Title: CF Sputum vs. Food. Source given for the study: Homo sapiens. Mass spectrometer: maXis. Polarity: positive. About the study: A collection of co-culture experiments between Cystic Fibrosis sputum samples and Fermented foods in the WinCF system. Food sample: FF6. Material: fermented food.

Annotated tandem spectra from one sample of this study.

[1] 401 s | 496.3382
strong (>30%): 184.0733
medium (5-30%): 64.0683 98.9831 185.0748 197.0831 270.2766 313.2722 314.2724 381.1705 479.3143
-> lysophosphatidylcholine; LPC 16:0; C24H50NO7P; [M+H]+.
Annotated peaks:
479.3143 C24H48O7P+ (loss of NH3)

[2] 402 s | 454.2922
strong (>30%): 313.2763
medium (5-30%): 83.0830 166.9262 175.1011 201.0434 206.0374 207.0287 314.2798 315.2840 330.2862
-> Fragments are those of a lysophosphatidylethanolamine. Mass fits LPE 16:0, C21H44NO7P, as [M+H]+.

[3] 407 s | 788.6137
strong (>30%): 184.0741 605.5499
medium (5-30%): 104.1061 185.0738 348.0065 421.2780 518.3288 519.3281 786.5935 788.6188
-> Fragments are those of a phosphatidylcholine. Mass fits PC 36:1, C44H86NO8P, as [M+H]+.
Annotated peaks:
605.5499 C39H73O4+ (loss of C5H14NO4P)
788.6188 C44H87NO8P+ (precursor)

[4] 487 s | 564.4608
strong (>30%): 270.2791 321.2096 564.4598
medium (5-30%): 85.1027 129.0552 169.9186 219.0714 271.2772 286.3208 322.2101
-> Unknown.

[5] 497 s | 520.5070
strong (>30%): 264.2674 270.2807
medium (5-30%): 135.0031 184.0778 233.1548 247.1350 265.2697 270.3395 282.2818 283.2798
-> Fragments are those of a ceramide. Mass fits Cer 18:1;O2/16:0, C34H67NO3, as [M+H-H2O]+.
Annotated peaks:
270.2807 C17H36NO+

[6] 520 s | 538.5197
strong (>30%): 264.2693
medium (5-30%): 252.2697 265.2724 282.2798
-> Lipid: Cer 18:1;O2/16:0 (C34H67NO3, [M+H]+).
Annotated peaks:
252.2697 C17H34N+
264.2693 C18H34N+
282.2798 C18H36NO+

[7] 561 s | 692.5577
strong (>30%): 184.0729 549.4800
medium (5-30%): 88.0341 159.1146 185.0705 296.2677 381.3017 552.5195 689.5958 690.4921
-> Lipid: PC O-30:0 (C38H78NO7P, [M+H]+).

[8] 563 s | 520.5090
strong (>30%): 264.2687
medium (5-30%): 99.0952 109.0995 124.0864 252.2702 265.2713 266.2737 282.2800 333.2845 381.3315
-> ceramide; Cer 18:1;O2/16:0; C34H67NO3; [M+H-H2O]+.
Annotated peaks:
252.2702 C17H34N+
264.2687 C18H34N+
282.2800 C18H36NO+

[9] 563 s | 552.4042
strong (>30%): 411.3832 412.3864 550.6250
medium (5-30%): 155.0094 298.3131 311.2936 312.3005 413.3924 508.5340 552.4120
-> LPE 23:0, C28H58NO7P, [M+H]+; lysophosphatidylethanolamine by its class-specific fragments.
Annotated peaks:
311.2936 C20H39O2+
411.3832 C26H51O3+ (loss of C2H8NO4P)

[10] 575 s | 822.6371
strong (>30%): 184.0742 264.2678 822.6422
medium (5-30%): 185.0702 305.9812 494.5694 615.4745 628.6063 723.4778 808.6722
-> Lipid: PC O-40:5 (C48H88NO7P, [M+H]+). Sum composition; the individual chains are not resolved.
Annotated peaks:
264.2678 C18H34N+
615.4745 C35H68O6P+
628.6063 C42H78NO2+ (loss of C6H11O5P)
822.6422 C48H89NO7P+ (precursor)

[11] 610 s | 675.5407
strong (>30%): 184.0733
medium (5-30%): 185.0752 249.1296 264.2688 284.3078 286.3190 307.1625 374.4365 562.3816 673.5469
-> Fragments are those of a sphingomyelin. Mass fits SM 32:1;O2, C37H75N2O6P, as [M+H]+.
Annotated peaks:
264.2688 C18H34N+

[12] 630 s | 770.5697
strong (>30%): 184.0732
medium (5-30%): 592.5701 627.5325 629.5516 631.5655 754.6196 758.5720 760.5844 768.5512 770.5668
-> Ion formula C43H81NO8P+; adduct and structure open. Estimated probability 0.90.
Annotated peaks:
592.5701 C38H74NO3+ (loss of C5H7O5P)
627.5325 C41H71O4+ (loss of C2H10NO4P)
629.5516 C41H73O4+ (loss of C2H8NO4P)
631.5655 C41H75O4+ (loss of C2H6NO4P)
770.5668 C43H81NO8P+ (precursor)

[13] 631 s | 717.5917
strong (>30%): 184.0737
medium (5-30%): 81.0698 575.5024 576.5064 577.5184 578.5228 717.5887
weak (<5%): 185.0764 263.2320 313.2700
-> sphingomyelin; SM 35:1;O2; C40H81N2O6P; [M+H]+.
Annotated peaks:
81.0698 C6H9+
263.2320 C13H31N2O3+
717.5887 C40H82N2O6P+ (precursor)

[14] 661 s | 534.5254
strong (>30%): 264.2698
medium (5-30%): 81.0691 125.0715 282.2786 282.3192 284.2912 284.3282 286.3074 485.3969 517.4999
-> Cer 18:1;O2/17:0, C35H69NO3, [M+H-H2O]+; ceramide by its class-specific fragments.
Annotated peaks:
81.0691 C6H9+
264.2698 C18H34N+
282.2786 C18H36NO+
517.4999 C35H65O2+ (loss of NH3)

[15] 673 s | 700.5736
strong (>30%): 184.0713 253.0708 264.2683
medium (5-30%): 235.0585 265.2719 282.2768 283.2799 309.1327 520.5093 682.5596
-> Level 3: HexCer 18:1;O2/16:0 | C40H77NO8 | [M+H]+.
Annotated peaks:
253.0708 C12H13O6+
264.2683 C18H34N+
309.1327 C16H21O6+
520.5093 C34H66NO2+ (loss of C6H12O6)
682.5596 C40H76NO7+ (loss of H2O)

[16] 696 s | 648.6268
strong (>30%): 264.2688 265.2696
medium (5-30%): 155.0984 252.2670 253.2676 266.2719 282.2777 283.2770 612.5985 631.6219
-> Fragments are those of a ceramide. Mass fits Cer 18:1;O2/24:1, C42H81NO3, as [M+H]+.
Annotated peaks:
264.2688 C18H34N+

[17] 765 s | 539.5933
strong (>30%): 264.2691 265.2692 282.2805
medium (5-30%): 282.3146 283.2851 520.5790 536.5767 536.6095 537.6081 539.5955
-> No annotation.

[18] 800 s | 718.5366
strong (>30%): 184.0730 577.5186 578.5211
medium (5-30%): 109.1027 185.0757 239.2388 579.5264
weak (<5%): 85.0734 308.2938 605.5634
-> Ion formula C39H77NO8P+; adduct and structure open. Estimated probability 1.00.
Annotated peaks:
308.2938 C20H38NO+
577.5186 C37H69O4+ (loss of C2H8NO4P)
